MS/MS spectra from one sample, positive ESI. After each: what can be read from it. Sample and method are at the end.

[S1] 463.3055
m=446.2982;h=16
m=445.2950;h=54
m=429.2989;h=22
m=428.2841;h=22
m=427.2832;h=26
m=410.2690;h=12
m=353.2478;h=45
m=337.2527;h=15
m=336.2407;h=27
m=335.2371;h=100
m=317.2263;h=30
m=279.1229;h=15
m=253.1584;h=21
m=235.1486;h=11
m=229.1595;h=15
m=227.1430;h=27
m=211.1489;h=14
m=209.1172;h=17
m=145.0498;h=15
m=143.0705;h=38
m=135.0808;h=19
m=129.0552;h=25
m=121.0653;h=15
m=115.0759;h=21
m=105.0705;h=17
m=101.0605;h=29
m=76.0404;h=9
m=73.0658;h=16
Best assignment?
Ion formula C27H43O6+; adduct and structure open. Likely class: Steroids and steroid derivatives. tR 8.0 min.
Peak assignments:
- 73.0658 C4H9O+
- 101.0605 C5H9O2+
- 105.0705 C8H9+
- 115.0759 C6H11O2+
- 121.0653 C8H9O+
- 129.0552 C6H9O3+
- 135.0808 C9H11O+
- 145.0498 C6H9O4+
- 209.1172 C12H17O3+
- 211.1489 C16H19+
- 227.1430 C16H19O+
- 229.1595 C16H21O+
- 235.1486 C18H19+
- 253.1584 C18H21O+
- 279.1229 C15H19O5+
- 317.2263 C24H29+
- 335.2371 C24H31O+
- 337.2527 C24H33O+
- 353.2478 C24H33O2+
- 410.2690 C23H38O6+•
- 445.2950 C27H41O5+ loss of H2O

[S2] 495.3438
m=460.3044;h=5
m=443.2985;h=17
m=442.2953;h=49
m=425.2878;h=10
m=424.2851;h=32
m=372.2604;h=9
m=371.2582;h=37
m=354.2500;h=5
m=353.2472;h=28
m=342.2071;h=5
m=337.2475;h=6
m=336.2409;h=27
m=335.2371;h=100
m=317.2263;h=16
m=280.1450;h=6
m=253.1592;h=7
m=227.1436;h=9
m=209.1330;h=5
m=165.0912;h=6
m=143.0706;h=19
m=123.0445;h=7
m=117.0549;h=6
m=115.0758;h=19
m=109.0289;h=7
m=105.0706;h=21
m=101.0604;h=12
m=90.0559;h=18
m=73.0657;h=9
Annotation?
C27H47N2O6+; most likely C27H43NO6 as [M+NH4]+. No structure assigned. Likely class: Steroids and steroid derivatives. tR 7.8 min.
Peak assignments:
- 73.0657 C4H9O+
- 90.0559 C3H8NO2+
- 101.0604 C5H9O2+
- 105.0706 C8H9+
- 109.0289 C6H5O2+
- 115.0758 C6H11O2+
- 117.0549 C5H9O3+
- 123.0445 C7H7O2+
- 165.0912 C10H13O2+
- 209.1330 C16H17+
- 227.1436 C16H19O+
- 253.1592 C18H21O+
- 317.2263 C24H29+
- 335.2371 C24H31O+
- 353.2472 C24H33O2+
- 371.2582 C24H35O3+
- 424.2851 C27H38NO3+ loss of H9NO3
- 442.2953 C27H40NO4+ loss of 2 H2O + NH3

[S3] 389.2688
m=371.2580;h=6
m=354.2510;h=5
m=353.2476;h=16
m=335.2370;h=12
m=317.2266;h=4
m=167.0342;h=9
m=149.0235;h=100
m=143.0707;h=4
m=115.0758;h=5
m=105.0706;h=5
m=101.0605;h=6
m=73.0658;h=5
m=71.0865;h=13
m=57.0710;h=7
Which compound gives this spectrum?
Ion formula C24H37O4+; adduct and structure open. tR 8.1 min.
Peak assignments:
- 57.0710 C4H9+
- 71.0865 C5H11+
- 73.0658 C4H9O+
- 101.0605 C5H9O2+
- 105.0706 C8H9+
- 115.0758 C6H11O2+
- 149.0235 C8H5O3+
- 167.0342 C8H7O4+
- 317.2266 C24H29+ loss of H8O4
- 335.2370 C24H31O+ loss of 3 H2O
- 353.2476 C24H33O2+ loss of 2 H2O
- 371.2580 C24H35O3+ loss of H2O

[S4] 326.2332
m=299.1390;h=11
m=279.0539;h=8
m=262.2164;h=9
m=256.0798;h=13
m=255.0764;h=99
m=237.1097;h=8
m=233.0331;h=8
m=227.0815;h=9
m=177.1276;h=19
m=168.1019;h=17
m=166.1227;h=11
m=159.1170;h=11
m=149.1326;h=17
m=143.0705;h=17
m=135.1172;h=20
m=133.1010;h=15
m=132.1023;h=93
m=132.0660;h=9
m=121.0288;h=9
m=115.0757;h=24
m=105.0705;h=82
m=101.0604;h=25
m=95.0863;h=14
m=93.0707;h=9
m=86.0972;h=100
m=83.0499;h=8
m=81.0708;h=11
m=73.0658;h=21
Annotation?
C18H32NO4+; most likely C18H31NO4 as [M+H]+. No structure assigned. Likely class: Carboxylic acids and derivatives. tR 7.8 min.
Peak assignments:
- 73.0658 C4H9O+
- 81.0708 C6H9+
- 83.0499 C5H7O+
- 86.0972 C5H12N+
- 93.0707 C7H9+
- 95.0863 C7H11+
- 101.0604 C5H9O2+
- 105.0705 C8H9+
- 115.0757 C6H11O2+
- 121.0288 C7H5O2+
- 132.0660 C5H10NO3+
- 132.1023 C6H14NO2+
- 133.1010 C10H13+
- 135.1172 C10H15+
- 149.1326 C11H17+
- 159.1170 C12H15+
- 166.1227 C10H16NO+
- 168.1019 C9H14NO2+
- 177.1276 C12H17O+
- 262.2164 C17H28NO+ loss of CH2O2 + H2O

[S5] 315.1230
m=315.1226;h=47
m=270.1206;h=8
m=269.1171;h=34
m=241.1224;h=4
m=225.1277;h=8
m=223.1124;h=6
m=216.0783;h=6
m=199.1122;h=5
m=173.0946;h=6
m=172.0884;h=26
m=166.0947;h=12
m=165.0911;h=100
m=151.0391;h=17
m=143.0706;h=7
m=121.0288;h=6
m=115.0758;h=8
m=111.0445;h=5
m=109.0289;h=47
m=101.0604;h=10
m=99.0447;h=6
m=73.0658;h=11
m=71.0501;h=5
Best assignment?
Tentative composition C18H19O5+. tR 7.8 min.
Peak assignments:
- 71.0501 C4H7O+
- 73.0658 C4H9O+
- 99.0447 C5H7O2+
- 101.0604 C5H9O2+
- 109.0289 C6H5O2+
- 111.0445 C6H7O2+
- 115.0758 C6H11O2+
- 121.0288 C7H5O2+
- 151.0391 C8H7O3+
- 165.0911 C10H13O2+
- 172.0884 C12H12O+•
- 199.1122 C14H15O+
- 223.1124 C16H15O+ loss of C2H4O4
- 225.1277 C16H17O+ loss of C2H2O4
- 241.1224 C16H17O2+ loss of C2H2O3
- 269.1171 C17H17O3+ loss of CH2O2
- 315.1226 C18H19O5+ precursor

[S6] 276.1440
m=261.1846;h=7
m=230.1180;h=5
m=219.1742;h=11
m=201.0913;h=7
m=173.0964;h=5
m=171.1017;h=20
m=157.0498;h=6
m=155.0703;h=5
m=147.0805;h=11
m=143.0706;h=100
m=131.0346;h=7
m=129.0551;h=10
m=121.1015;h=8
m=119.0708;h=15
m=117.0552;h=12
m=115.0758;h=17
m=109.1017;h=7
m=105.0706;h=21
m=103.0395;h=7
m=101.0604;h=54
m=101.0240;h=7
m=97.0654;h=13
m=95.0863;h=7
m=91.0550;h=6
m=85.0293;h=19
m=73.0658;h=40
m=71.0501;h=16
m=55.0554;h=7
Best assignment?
Ion formula C12H22NO6+; adduct and structure open. This ion alone may not settle the call. tR 8.1 min.
Peak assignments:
- 55.0554 C4H7+
- 71.0501 C4H7O+
- 73.0658 C4H9O+
- 85.0293 C4H5O2+
- 91.0550 C7H7+
- 95.0863 C7H11+
- 97.0654 C6H9O+
- 101.0240 C4H5O3+
- 101.0604 C5H9O2+
- 103.0395 C4H7O3+
- 105.0706 C8H9+
- 109.1017 C8H13+
- 115.0758 C6H11O2+
- 117.0552 C5H9O3+
- 119.0708 C5H11O3+
- 121.1015 C9H13+
- 129.0551 C6H9O3+
- 131.0346 C5H7O4+
- 147.0805 C10H11O+
- 155.0703 C8H11O3+
- 157.0498 C7H9O4+
- 171.1017 C9H15O3+

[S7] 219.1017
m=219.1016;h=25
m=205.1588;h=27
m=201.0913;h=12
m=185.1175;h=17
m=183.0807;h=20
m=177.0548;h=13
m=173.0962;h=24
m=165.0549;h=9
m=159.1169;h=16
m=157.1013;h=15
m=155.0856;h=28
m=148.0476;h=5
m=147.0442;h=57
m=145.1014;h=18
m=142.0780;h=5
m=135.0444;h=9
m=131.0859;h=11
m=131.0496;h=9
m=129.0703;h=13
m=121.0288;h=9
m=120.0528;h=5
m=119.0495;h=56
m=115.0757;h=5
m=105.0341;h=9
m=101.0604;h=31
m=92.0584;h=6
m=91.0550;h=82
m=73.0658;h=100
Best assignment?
Ion formula C13H15O3+; adduct and structure open. tR 8.0 min.
Peak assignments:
- 73.0658 C4H9O+
- 91.0550 C7H7+
- 101.0604 C5H9O2+
- 105.0341 C7H5O+
- 115.0757 C6H11O2+
- 119.0495 C8H7O+
- 121.0288 C7H5O2+ loss of C6H10O
- 129.0703 C10H9+ loss of C3H6O3
- 131.0496 C9H7O+ loss of C4H8O2
- 131.0859 C10H11+ loss of C3H4O3
- 135.0444 C8H7O2+ loss of C5H8O
- 145.1014 C11H13+ loss of C2H2O3
- 147.0442 C9H7O2+ loss of C4H8O
- 155.0856 C12H11+ loss of CH2O2 + H2O
- 157.1013 C12H13+ loss of CH2O3
- 165.0549 C9H9O3+ loss of C4H6
- 173.0962 C12H13O+ loss of CH2O2
- 177.0548 C10H9O3+ loss of C3H6
- 183.0807 C13H11O+ loss of 2 H2O
- 201.0913 C13H13O2+ loss of H2O
- 219.1016 C13H15O3+ precursor

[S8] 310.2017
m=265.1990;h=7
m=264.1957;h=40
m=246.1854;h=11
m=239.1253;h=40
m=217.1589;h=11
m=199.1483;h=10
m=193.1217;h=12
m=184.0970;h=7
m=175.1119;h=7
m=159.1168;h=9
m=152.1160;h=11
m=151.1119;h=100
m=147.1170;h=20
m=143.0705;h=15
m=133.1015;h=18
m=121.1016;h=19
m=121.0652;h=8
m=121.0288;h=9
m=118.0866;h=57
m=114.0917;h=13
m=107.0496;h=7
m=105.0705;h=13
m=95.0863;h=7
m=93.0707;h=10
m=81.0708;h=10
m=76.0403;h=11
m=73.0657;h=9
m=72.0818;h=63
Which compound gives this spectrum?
C17H28NO4+; most likely C17H27NO4 as [M+H]+. No structure assigned. Likely class: Carboxylic acids and derivatives. tR 7.8 min.
Peak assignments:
- 72.0818 C4H10N+
- 73.0657 C4H9O+
- 76.0403 C2H6NO2+
- 81.0708 C6H9+
- 93.0707 C7H9+
- 95.0863 C7H11+
- 105.0705 C8H9+
- 107.0496 C7H7O+
- 114.0917 C6H12NO+
- 118.0866 C5H12NO2+
- 121.0288 C7H5O2+
- 121.0652 C8H9O+
- 121.1016 C9H13+
- 133.1015 C10H13+
- 147.1170 C11H15+
- 151.1119 C10H15O+
- 159.1168 C12H15+
- 175.1119 C12H15O+
- 184.0970 C9H14NO3+
- 199.1483 C15H19+
- 217.1589 C15H21O+ loss of C2H7NO3
- 246.1854 C16H24NO+ loss of CH2O2 + H2O
- 264.1957 C16H26NO2+ loss of CH2O2
Candidates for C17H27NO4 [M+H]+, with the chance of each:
- CCC=CCC1C(=O)CCC1CC(=O)NC(C(=O)O)C(C)C (in silico), p=0.14
- something else, p=0.86

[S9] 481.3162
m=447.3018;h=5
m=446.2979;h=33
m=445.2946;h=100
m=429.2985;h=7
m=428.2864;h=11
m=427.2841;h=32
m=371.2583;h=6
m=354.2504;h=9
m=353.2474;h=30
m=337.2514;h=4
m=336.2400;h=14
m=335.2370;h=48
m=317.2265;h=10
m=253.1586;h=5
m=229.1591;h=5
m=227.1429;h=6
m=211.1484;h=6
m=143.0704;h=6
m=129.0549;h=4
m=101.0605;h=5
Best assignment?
C27H45O7+; most likely C27H44O7 as [M+H]+. No structure assigned. Likely class: Steroids and steroid derivatives. tR 8.0 min.
Peak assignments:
- 101.0605 C5H9O2+
- 129.0549 C6H9O3+
- 211.1484 C16H19+
- 227.1429 C16H19O+
- 229.1591 C16H21O+
- 253.1586 C18H21O+
- 317.2265 C24H29+
- 335.2370 C24H31O+
- 353.2474 C24H33O2+
- 371.2583 C24H35O3+
- 427.2841 C27H39O4+ loss of 3 H2O
- 445.2946 C27H41O5+ loss of 2 H2O

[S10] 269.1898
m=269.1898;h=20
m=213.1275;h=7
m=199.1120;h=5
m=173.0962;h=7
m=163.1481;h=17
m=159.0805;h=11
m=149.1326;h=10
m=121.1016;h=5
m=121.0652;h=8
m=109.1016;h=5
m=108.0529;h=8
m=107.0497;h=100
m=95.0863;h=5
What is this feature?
Ion formula C19H25O+; adduct and structure open. tR 8.1 min.
Peak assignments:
- 95.0863 C7H11+
- 107.0497 C7H7O+
- 109.1016 C8H13+
- 121.0652 C8H9O+
- 121.1016 C9H13+
- 149.1326 C11H17+
- 159.0805 C11H11O+
- 163.1481 C12H19+
- 173.0962 C12H13O+ loss of C7H12
- 199.1120 C14H15O+ loss of C5H10
- 213.1275 C15H17O+ loss of C4H8
- 269.1898 C19H25O+ precursor

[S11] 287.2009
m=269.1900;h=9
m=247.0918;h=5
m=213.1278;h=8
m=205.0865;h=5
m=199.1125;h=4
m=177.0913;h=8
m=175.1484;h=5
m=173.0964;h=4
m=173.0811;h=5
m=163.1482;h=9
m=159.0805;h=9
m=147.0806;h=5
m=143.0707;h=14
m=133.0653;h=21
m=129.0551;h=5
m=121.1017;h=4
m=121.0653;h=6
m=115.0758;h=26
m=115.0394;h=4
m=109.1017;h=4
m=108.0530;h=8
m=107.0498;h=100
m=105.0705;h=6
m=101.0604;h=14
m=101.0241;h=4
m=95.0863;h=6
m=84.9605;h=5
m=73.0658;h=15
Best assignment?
Ion formula C19H27O2+; adduct and structure open. tR 7.8 min.
Peak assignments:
- 73.0658 C4H9O+
- 95.0863 C7H11+
- 101.0604 C5H9O2+
- 105.0705 C8H9+
- 107.0498 C7H7O+
- 109.1017 C8H13+
- 115.0758 C6H11O2+
- 121.0653 C8H9O+
- 121.1017 C9H13+
- 133.0653 C9H9O+
- 147.0806 C10H11O+
- 159.0805 C11H11O+
- 163.1482 C12H19+
- 173.0964 C12H13O+
- 175.1484 C13H19+
- 177.0913 C11H13O2+
- 199.1125 C14H15O+ loss of C5H12O
- 213.1278 C15H17O+ loss of C4H10O
- 269.1900 C19H25O+ loss of H2O

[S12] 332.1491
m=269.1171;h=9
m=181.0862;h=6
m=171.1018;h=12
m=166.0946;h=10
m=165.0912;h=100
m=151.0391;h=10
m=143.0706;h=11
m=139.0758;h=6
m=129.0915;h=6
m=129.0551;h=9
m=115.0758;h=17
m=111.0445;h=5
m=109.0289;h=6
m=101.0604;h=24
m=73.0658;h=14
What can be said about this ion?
Tentative composition C18H22NO5+. tR 8.1 min.
Peak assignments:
- 73.0658 C4H9O+
- 101.0604 C5H9O2+
- 109.0289 C6H5O2+
- 111.0445 C6H7O2+
- 115.0758 C6H11O2+
- 129.0551 C6H9O3+
- 129.0915 C7H13O2+
- 139.0758 C8H11O2+
- 151.0391 C8H7O3+
- 165.0912 C10H13O2+
- 171.1018 C9H15O3+
- 181.0862 C10H13O3+
- 269.1171 C17H17O3+ loss of CH5NO2

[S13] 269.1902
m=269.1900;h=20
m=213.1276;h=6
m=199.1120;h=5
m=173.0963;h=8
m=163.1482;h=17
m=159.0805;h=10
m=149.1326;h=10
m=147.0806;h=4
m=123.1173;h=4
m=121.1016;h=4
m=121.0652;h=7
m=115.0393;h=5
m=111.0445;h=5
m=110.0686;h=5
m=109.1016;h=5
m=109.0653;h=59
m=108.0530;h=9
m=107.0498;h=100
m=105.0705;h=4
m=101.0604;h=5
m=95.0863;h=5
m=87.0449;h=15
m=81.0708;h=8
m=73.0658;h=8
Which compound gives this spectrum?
Ion formula C19H25O+; adduct and structure open. tR 7.8 min.
Peak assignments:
- 73.0658 C4H9O+
- 81.0708 C6H9+
- 95.0863 C7H11+
- 105.0705 C8H9+
- 107.0498 C7H7O+
- 109.0653 C7H9O+
- 109.1016 C8H13+
- 121.0652 C8H9O+
- 121.1016 C9H13+
- 123.1173 C9H15+
- 147.0806 C10H11O+
- 149.1326 C11H17+
- 159.0805 C11H11O+
- 163.1482 C12H19+
- 173.0963 C12H13O+ loss of C7H12
- 199.1120 C14H15O+ loss of C5H10
- 213.1276 C15H17O+ loss of C4H8
- 269.1900 C19H25O+ precursor

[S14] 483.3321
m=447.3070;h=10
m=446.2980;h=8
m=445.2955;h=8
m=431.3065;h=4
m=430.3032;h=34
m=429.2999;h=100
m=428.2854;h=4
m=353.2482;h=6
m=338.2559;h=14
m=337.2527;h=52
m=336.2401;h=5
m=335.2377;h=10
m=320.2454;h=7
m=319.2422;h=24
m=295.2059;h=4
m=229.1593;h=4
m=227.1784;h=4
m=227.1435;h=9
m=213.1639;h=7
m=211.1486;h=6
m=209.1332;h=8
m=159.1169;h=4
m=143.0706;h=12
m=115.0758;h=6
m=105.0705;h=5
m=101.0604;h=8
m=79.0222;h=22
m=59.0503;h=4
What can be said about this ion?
C27H47O7+; most likely C27H46O7 as [M+H]+. No structure assigned. Likely class: Steroids and steroid derivatives. tR 7.9 min.
Peak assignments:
- 59.0503 C3H7O+
- 101.0604 C5H9O2+
- 105.0705 C8H9+
- 115.0758 C6H11O2+
- 159.1169 C12H15+
- 209.1332 C16H17+
- 211.1486 C16H19+
- 213.1639 C16H21+
- 227.1435 C16H19O+
- 229.1593 C16H21O+
- 319.2422 C24H31+
- 335.2377 C24H31O+
- 337.2527 C24H33O+
- 353.2482 C24H33O2+
- 429.2999 C27H41O4+ loss of 3 H2O

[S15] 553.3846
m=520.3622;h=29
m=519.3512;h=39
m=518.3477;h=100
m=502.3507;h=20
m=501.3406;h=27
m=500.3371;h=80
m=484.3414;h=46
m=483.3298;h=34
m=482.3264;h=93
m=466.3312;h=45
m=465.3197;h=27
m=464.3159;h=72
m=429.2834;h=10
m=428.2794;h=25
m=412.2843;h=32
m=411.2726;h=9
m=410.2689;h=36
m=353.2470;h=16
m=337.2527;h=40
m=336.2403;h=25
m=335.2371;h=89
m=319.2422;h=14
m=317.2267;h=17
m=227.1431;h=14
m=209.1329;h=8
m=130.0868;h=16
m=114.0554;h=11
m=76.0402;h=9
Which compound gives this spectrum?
C30H53N2O7+; most likely C30H49NO7 as [M+NH4]+. No structure assigned. Likely class: Steroids and steroid derivatives. tR 8.1 min.
Peak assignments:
- 76.0402 C2H6NO2+
- 114.0554 C5H8NO2+
- 130.0868 C6H12NO2+
- 209.1329 C16H17+
- 227.1431 C16H19O+
- 353.2470 C19H33N2O4+
- 410.2689 C23H38O6+•
- 412.2843 C23H40O6+•
- 428.2794 C23H40O7+•
- 464.3159 C30H42NO3+ loss of H11NO4
- 482.3264 C30H44NO4+ loss of H9NO3
- 500.3371 C30H46NO5+ loss of 2 H2O + NH3
- 518.3477 C30H48NO6+ loss of H2O + NH3

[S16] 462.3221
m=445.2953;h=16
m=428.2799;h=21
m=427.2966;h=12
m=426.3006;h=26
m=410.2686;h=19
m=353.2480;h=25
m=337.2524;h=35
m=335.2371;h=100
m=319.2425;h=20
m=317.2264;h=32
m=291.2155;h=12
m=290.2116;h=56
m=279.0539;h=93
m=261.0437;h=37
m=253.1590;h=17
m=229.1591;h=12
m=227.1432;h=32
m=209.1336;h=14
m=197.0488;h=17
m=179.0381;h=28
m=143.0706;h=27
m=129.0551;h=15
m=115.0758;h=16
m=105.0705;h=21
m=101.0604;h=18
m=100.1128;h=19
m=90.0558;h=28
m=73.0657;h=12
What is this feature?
Ion formula C27H44NO5+; adduct and structure open. Likely class: Steroids and steroid derivatives. tR 7.8 min.
Peak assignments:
- 73.0657 C4H9O+
- 90.0558 C3H8NO2+
- 100.1128 C6H14N+
- 101.0604 C5H9O2+
- 105.0705 C8H9+
- 115.0758 C6H11O2+
- 129.0551 C6H9O3+
- 197.0488 C12H7NO2+•
- 209.1336 C16H17+
- 227.1432 C16H19O+
- 229.1591 C16H21O+
- 253.1590 C18H21O+
- 290.2116 C18H28NO2+
- 317.2264 C24H29+
- 319.2425 C24H31+
- 335.2371 C24H31O+
- 337.2524 C24H33O+
- 353.2480 C24H33O2+
- 410.2686 C26H36NO3+ loss of CH8O2
- 426.3006 C27H40NO3+ loss of 2 H2O
- 428.2799 C26H38NO4+ loss of CH6O
- 445.2953 C27H41O5+ loss of NH3

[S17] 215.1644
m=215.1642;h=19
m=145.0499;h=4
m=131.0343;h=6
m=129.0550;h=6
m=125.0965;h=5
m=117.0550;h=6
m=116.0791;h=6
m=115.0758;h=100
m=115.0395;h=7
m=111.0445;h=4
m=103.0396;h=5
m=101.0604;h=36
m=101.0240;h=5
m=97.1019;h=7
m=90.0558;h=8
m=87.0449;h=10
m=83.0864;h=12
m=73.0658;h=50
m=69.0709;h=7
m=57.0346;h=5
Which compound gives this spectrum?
C12H23O3+; most likely C12H22O3 as [M+H]+. No structure assigned. tR 7.9 min.
Peak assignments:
- 57.0346 C3H5O+
- 69.0709 C5H9+
- 73.0658 C4H9O+
- 83.0864 C6H11+
- 87.0449 C4H7O2+
- 97.1019 C7H13+
- 101.0240 C4H5O3+
- 101.0604 C5H9O2+
- 103.0396 C4H7O3+
- 111.0445 C6H7O2+
- 115.0395 C5H7O3+
- 115.0758 C6H11O2+
- 117.0550 C5H9O3+ loss of C7H14
- 125.0965 C8H13O+ loss of C4H10O2
- 129.0550 C6H9O3+ loss of C6H14
- 215.1642 C12H23O3+ precursor

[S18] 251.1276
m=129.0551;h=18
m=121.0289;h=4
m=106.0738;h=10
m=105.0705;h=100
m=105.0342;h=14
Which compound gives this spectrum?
C14H19O4+; most likely C14H18O4 as [M+H]+. No structure assigned. tR 8.2 min.
Peak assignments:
- 105.0342 C7H5O+
- 105.0705 C8H9+
- 121.0289 C7H5O2+
- 129.0551 C6H9O3+
Candidates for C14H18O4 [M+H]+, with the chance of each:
- 6-oxo-6-(2-phenylethoxy)hexanoic acid, O=C(O)CCCCC(=O)OCCc1ccccc1 (in silico), p=0.10
- phenethyl 5-hydroxy-4-oxohexanoate, CC(O)C(=O)CCC(=O)OCCc1ccccc1, p=0.06
- something else, p=0.84

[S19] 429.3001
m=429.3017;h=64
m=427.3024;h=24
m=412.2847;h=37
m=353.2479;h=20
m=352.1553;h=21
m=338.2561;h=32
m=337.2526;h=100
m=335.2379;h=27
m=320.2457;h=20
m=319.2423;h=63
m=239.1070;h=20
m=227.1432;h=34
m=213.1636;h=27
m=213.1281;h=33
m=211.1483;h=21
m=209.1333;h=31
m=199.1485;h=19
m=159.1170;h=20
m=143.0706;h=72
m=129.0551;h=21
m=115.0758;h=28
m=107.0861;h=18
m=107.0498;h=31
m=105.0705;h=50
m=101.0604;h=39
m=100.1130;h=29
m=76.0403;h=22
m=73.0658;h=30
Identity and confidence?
Ion formula C27H41O4+; adduct and structure open. Likely class: Steroids and steroid derivatives. tR 7.9 min.
Peak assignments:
- 73.0658 C4H9O+
- 101.0604 C5H9O2+
- 105.0705 C8H9+
- 107.0498 C7H7O+
- 107.0861 C8H11+
- 115.0758 C6H11O2+
- 129.0551 C6H9O3+
- 159.1170 C12H15+
- 199.1485 C15H19+
- 209.1333 C16H17+
- 211.1483 C16H19+
- 213.1281 C15H17O+
- 213.1636 C16H21+
- 227.1432 C16H19O+
- 319.2423 C24H31+
- 335.2379 C24H31O+ loss of C3H10O3
- 337.2526 C24H33O+ loss of C3H8O3
- 353.2479 C24H33O2+ loss of C3H8O2
- 429.3017 C27H41O4+ precursor

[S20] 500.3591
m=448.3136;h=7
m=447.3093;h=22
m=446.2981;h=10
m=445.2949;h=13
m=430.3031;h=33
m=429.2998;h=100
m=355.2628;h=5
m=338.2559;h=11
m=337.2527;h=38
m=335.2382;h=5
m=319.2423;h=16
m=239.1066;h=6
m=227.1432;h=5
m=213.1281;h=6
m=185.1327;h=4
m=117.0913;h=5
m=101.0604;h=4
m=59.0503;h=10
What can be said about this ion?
C27H50NO7+; most likely C27H46O7 as [M+NH4]+. No structure assigned. Likely class: Steroids and steroid derivatives. tR 7.9 min.
Peak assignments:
- 59.0503 C3H7O+
- 101.0604 C5H9O2+
- 117.0913 C6H13O2+
- 185.1327 C14H17+
- 213.1281 C15H17O+
- 227.1432 C16H19O+
- 239.1066 C16H15O2+
- 337.2527 C24H33O+
- 355.2628 C24H35O2+
- 429.2998 C27H41O4+ loss of H9NO3
Candidates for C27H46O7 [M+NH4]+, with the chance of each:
- CC(CCC(=O)OCC(O)CO)C1CCC2C3C(O)CC4CC(O)CCC4(C)C3CC(O)C12C (in silico), p=0.09
- CC(CCC(=O)OC(CO)CO)C1CCC2C3C(O)CC4CC(O)CCC4(C)C3CC(O)C12C (in silico), p=0.03
- something else, p=0.88

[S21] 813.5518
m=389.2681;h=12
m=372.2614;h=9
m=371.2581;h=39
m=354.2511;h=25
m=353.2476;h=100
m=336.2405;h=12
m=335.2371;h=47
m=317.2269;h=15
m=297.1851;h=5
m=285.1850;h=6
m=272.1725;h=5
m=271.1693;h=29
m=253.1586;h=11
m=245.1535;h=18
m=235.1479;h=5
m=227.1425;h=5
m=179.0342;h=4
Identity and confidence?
Ion formula C48H77O10+; adduct and structure open. Likely class: Steroids and steroid derivatives. tR 7.9 min.
Peak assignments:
- 179.0342 C9H7O4+
- 227.1425 C16H19O+
- 235.1479 C18H19+
- 245.1535 C16H21O2+
- 253.1586 C18H21O+
- 271.1693 C18H23O2+
- 285.1850 C19H25O2+
- 297.1851 C20H25O2+
- 317.2269 C24H29+
- 335.2371 C24H31O+
- 353.2476 C24H33O2+
- 371.2581 C24H35O3+
- 389.2681 C24H37O4+
Candidates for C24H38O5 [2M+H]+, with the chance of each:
- 3-alpha-7-beta-12-keto, CC(CCC(=O)O)C1CCC2C3C(O)CC4CC(O)CCC4(C)C3CC(=O)C12C, p=0.30
- something else, p=0.70

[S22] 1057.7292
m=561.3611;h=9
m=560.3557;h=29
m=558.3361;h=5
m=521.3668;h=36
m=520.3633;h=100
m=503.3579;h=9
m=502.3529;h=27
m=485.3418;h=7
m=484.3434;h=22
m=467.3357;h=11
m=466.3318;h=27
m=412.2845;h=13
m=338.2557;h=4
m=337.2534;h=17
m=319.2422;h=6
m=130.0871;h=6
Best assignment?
Unknown. tR 8.1 min.

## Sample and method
Source: Fusarium fujikuroi
Acquired on: Q Exactive
Study design: Fusarium fujikuroi was grown in high- or low-nitrogen ICI medium, with or without conditioned medium from Ralstonia solanacearum GMI1000 or its ralsolamycin-deficient ΔrmyA mutant. The study asks how the bacterial lipopeptide ralsolamycin changes fungal secondary metabolite production.
Sample: medium: high-nitrogen ICI medium (60 mM NH4NO3); material: culture extract; treatment: conditioned medium of R. solanacearum ΔrmyA mutant (no ralsolamycin)
Project: Fusarium
Keywords: Co-Culture 10% ICI 100% ICI
Repository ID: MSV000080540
